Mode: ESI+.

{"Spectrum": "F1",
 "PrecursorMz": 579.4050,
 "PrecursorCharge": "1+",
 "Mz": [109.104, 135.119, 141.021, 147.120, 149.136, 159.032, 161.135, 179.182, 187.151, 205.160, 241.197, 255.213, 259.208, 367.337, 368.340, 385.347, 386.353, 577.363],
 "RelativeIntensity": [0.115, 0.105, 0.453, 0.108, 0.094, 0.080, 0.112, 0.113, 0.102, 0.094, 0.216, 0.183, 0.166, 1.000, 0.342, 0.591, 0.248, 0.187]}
C31H50F3N6O+ fits the precursor and fragments; [M+H]+ of C31H49F3N6O. Structure not assigned. RT = 414 s.
Peak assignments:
135.119 = C7H16FO+
141.021 = C4H2FN4O+
147.120 = C8H16FO+
161.135 = C9H18FO+
179.182 = C13H23+

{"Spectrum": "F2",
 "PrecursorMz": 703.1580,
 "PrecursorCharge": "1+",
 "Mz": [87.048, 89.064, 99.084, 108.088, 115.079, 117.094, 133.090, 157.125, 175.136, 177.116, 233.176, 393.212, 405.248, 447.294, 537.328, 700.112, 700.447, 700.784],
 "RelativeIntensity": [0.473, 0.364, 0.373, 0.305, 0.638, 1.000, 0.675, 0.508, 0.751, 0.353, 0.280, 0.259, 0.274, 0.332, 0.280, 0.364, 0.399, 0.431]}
Formula only (level 4): C26H29F2N6O13P, [M+H]+. RT = 568 s

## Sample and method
Organism or sample type: Mus musculus
Instrument: impact
Extract: 50% methanol
Method: LC-MS C18 positive ESI, maXis Impact
Infection phase: post
Latitude and longitude as deposited: 32.84 N, 117.26 W
Material: feces
Time: day 14 post-infection
Treatment: uninfected control
Health: healthy
